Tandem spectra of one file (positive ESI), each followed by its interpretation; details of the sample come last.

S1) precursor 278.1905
strong (>30%): 91.0543 [C7H7+] 233.1327 [C18H17+ loss of C2H7N] 278.1900 [C20H24N+ (precursor)]
medium (5-30%): 69.0702 [C5H9+] 105.0700 [C8H9+] 115.0755 117.0699 [C9H9+] 149.0234 155.0856 [C12H11+] 191.0856 [C15H11+ loss of C5H13N]
Identity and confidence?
Ion formula C20H24N+; adduct and structure open. Estimated probability 1.00. Elutes at 3.7 min.

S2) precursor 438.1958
strong (>30%): 69.0702 [C5H9+] 89.0598 [C4H9O2+] 97.0648 [C6H9O+] 115.0754 [C6H11O2+] 145.0496 [C6H9O4+] 169.0860 [C9H13O3+] 241.1070 [C12H17O5+]
medium (5-30%): 146.0604 217.0708 [C9H13O6+] 331.1385 [C15H23O8+]
Which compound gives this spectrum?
Ion formula C18H32NO11+; adduct and structure open. Estimated probability 0.96. Elutes at 3.6 min.

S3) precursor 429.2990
strong (>30%): 81.0700 [C6H9+] 95.0857 [C7H11+] 107.0857 [C8H11+] 121.1014 [C9H13+] 133.1014 [C10H13+] 145.1012 [C11H13+] 157.1018 [C12H13+] 159.1170 [C12H15+] 389.2320 411.2899 [C27H39O3+ loss of H2O]
Which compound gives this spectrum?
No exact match. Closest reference: Gitoxigenin, CC12CCC(O)CC1CCC1C2CCC2(C)C(C3=CC(=O)OC3)C(O)CC12O ([M+H-H2O]+ 373.2373), shifted by +56.0626 (+C4H8). That gives C27H41O4+. The formula is firmer than the structure. Elutes at 3.7 min.

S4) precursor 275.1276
strong (>30%): 275.1276 [C16H19O4+ (precursor)]
medium (5-30%): 95.0856 [C7H11+] 133.0648 [C9H9O+] 151.0755 [C9H11O2+] 162.0677 [C10H10O2+•] 179.0704 [C10H11O3+ loss of C6H8O]
weak (<5%): 121.1012 [C9H13+] 161.0599 [C10H9O2+] 229.1952 257.1173 [C16H17O3+ loss of H2O]
Annotation?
Ion formula C16H19O4+; adduct and structure open. Estimated probability 1.00. Elutes at 3.8 min.

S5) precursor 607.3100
strong (>30%): 166.0864 [C9H12NO2+] 291.1698 [C16H23N2O3+] 301.1543 [C17H21N2O3+]
medium (5-30%): 148.0758 [C9H10NO+] 167.0900 180.1021 [C10H14NO2+] 273.1595 [C16H21N2O2+] 292.1728 302.1565
Best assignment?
Ion formula C33H43N4O7+; adduct and structure open. Estimated probability 0.97. Elutes at 3.9 min.

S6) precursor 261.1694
strong (>30%): 69.0702 [C5H9+] 115.0754 [C6H11O2+] 129.0910 [C7H13O2+]
medium (5-30%): 73.0651 [C4H9O+] 97.0648 [C6H9O+] 116.0787 147.1015 [C7H15O3+]
weak (<5%): 70.0735 130.0944
Best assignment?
Likely formula C13H24O5 ([M+H]+, ion C13H25O5+). Estimated probability 0.99. Elutes at 3.6 min.

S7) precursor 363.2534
strong (>30%): 253.1950 327.2318 [C22H31O2+ loss of 2 H2O]
medium (5-30%): 159.1170 [C12H15+] 161.1327 [C12H17+] 173.1326 [C13H17+] 254.1992 281.2259 [C21H29+ loss of CH6O4] 309.2207 [C22H29O+ loss of 3 H2O] 328.2351 345.2428 [C22H33O3+ loss of H2O]
Best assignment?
Level 3: related to the [M+H-H2O]+ ion of Muricholic acid, CC(CCC(=O)O)C1CCC2C3C(O)C(O)C4CC(O)CCC4(C)C3CCC12C, with -C2H4 (-28.0313 Da). Ion formula C22H35O4+. The formula is firmer than the structure. Elutes at 3.4 min.

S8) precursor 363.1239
strong (>30%): 363.1241 [C17H24NaO5S+ (precursor)]
medium (5-30%): 115.0754 [C6H11O2+] 261.1484 [C16H21O3+] 283.1303 [C16H20NaO3+ loss of CH4O2S] 283.1686 [C17H24NaO2+ loss of SO3]
weak (<5%): 69.0703 [C5H9+] 237.1644 243.1379 284.1337 329.1747
Annotation?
Likely formula C17H24O5S ([M+Na]+, ion C17H24NaO5S+). Another ion of the same compound would help confirm this. Estimated probability 0.90. Elutes at 3.8 min.

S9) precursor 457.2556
strong (>30%): 457.2561 [C25H38NaO6+ (precursor)]
medium (5-30%): 439.2455 [C25H36NaO5+ loss of H2O] 440.2487
weak (<5%): 180.1023 421.2373
What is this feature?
Likely formula C25H38O6 ([M+Na]+, ion C25H38NaO6+). Estimated probability 0.91. Elutes at 3.6 min.

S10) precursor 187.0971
strong (>30%): 69.0702 [C5H9+]
medium (5-30%): 70.0735 97.0649 [C6H9O+ loss of C3H6O3] 115.0754 [C6H11O2+ loss of C3H4O2] 155.0542 164.0595
Identity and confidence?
Ion formula C9H15O4+; adduct and structure open. Estimated probability 0.99. Elutes at 3.5 min.

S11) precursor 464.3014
strong (>30%): 75.0266 81.0701 [C6H9+] 95.0856 [C7H11+] 109.1013 [C8H13+] 159.1170 [C12H15+] 253.1950 [C19H25+] 307.2415 [C23H31+] 325.2522 [C23H33O+] 335.2368 [C24H31O+] 353.2479 [C24H33O2+]
What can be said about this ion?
Likely formula C26H41NO6 ([M+H]+, ion C26H42NO6+). Estimated probability 0.96. Elutes at 3.6 min.
Ranked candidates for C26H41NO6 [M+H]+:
  CC(=CCC(=O)NCC(=O)O)C1CCC2C3C(O)C(O)C4CC(O)CCC4(C)C3CCC12C (in silico) (0.11)
  something else (0.89)

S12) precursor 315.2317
strong (>30%): 107.0492 [C7H7O+] 133.0649 [C9H9O+] 281.1169 315.2311 [C21H31O2+ (precursor)]
medium (5-30%): 81.0701 [C6H9+] 95.0856 [C7H11+] 149.0599 [C9H9O2+] 245.0961 263.1066 299.1273
Best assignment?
Ion formula C21H31O2+; adduct and structure open. Estimated probability 1.00. Elutes at 3.6 min.
Ranked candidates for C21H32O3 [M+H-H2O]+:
  Alfaxalone, CC(=O)C1CCC2C3CCC4CC(O)CCC4(C)C3C(=O)CC12C (0.19)
  5beta-dihydrodeoxycorticosterone, CC12CCC(=O)CC1CCC1C2CCC2(C)C(C(=O)CO)CCC12 (0.07)
  something else (0.74)

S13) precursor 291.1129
strong (>30%): 289.0969 291.1125 [C18H15N2O2+ (precursor)]
medium (5-30%): 162.0631
weak (<5%): 161.0598 [C10H9O2+]
Identity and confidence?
Level 4: C18H14N2O2 | [M+H]+. Elutes at 3.7 min.

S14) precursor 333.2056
strong (>30%): 107.0856 [C8H11+] 149.1326 [C11H17+] 241.1952 [C18H25+ loss of C2H4O4] 251.1794 [C19H23+ loss of CH6O4] 269.1900 [C19H25O+ loss of CH2O2 + H2O] 287.2003 [C19H27O2+ loss of CH2O2] 315.1954 [C20H27O3+ loss of H2O] 333.2054 [C20H29O4+ (precursor)]
medium (5-30%): 91.0543 270.1935
Best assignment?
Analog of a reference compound (C=CC1(C)CC(O)C2(CCC3C(C)(C(=O)O)CCCC3(C)C2=O)C1); mass difference -2.0157, -H2. So [M+H]+ of C20H28O4. The scaffold is a hypothesis. Elutes at 3.8 min.

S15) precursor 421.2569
strong (>30%): 101.0598 171.1169 [C13H15+] 325.2162 [C22H29O2+ loss of C2H8O4] 339.2325 [C23H31O2+ loss of CH6O4] 349.2165 367.2273 [C24H31O3+ loss of 3 H2O] 385.2374 [C24H33O4+ loss of 2 H2O] 403.2481 [C24H35O5+ loss of H2O] 404.2518
medium (5-30%): 93.0700 [C7H9+]
Best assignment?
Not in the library, but it fragments like Digitoxigenin (CC12CCC(O)CC1CCC1C2CCC2(C)C(C3=CC(=O)OC3)CCC12O) offset by +46.0055 = +CH2O2. Ion C24H37O6+, neutral C24H36O6. The formula is firmer than the structure. Elutes at 3.5 min.

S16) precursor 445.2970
strong (>30%): 81.0701 [C6H9+] 95.0855 [C7H11+] 107.0855 [C8H11+] 109.1014 [C8H13+] 157.1013 [C12H13+] 173.0962 [C12H13O+] 257.1537 [C17H21O2+] 275.1641 [C17H23O3+] 409.2727 [C27H37O3+ loss of 2 H2O] 427.2834 [C27H39O4+ loss of H2O]
What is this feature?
Ion formula C27H41O5+; adduct and structure open. Estimated probability 0.99. Elutes at 3.8 min.

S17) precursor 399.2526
strong (>30%): 273.1487 [C17H21O3+] 381.2427 [C25H33O3+ loss of H2O] 399.2533 [C25H35O4+ (precursor)]
medium (5-30%): 81.0701 [C6H9+] 107.0857 [C8H11+] 227.1435 [C16H19O+] 299.1999 [C20H27O2+] 353.2476 [C24H33O2+ loss of CH2O2] 363.2315 [C25H31O2+ loss of 2 H2O] 382.2465
Best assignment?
Ion formula C25H35O4+; adduct and structure open. Estimated probability 1.00. Elutes at 3.6 min.

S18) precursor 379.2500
strong (>30%): 162.0915 251.1793 [C19H23+] 269.1899 [C19H25O+] 297.2208 [C21H29O+ loss of CH6O4] 315.2315 [C21H31O2+ loss of CH2O2 + H2O] 325.2162 [C22H29O2+ loss of 3 H2O] 343.2271 [C22H31O3+ loss of 2 H2O] 361.2368 [C22H33O4+ loss of H2O]
medium (5-30%): 147.1171 [C11H15+] 326.2191
Annotation?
Likely formula C22H34O5 ([M+H]+, ion C22H35O5+). Estimated probability 0.96. Elutes at 3.7 min.

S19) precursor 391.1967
strong (>30%): 69.0702 [C5H9+] 115.0754 [C6H11O2+]
medium (5-30%): 97.0648 [C6H9O+] 116.0787 169.0860 [C9H13O3+] 187.0965 [C9H15O4+] 259.1174 [C12H19O6+]
weak (<5%): 73.0651 [C4H9O+] 89.0598 [C4H9O2+]
Best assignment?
Ion formula C18H31O9+; adduct and structure open. Another ion of the same compound would help confirm this. Estimated probability 0.95. Elutes at 3.7 min.

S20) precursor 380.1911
strong (>30%): 69.0702 [C5H9+] 115.0754 [C6H11O2+]
medium (5-30%): 97.0648 [C6H9O+] 105.0546 [C4H9O3+] 116.0787 131.0702 [C6H11O3+] 177.0758 [C7H13O5+]
weak (<5%): 73.0651 [C4H9O+] 89.0598 [C4H9O2+]
Identity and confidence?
Likely formula C16H26O9 ([M+NH4]+, ion C16H30NO9+). Estimated probability 0.94. Elutes at 3.9 min.

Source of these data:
Organism or sample type: Rattus norvegicus
MS platform: Q Exactive
Preparation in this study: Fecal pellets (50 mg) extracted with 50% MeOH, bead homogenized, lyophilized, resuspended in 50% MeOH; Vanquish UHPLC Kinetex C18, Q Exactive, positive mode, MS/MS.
Material: feces
Project: ONR RatStudy
Accession: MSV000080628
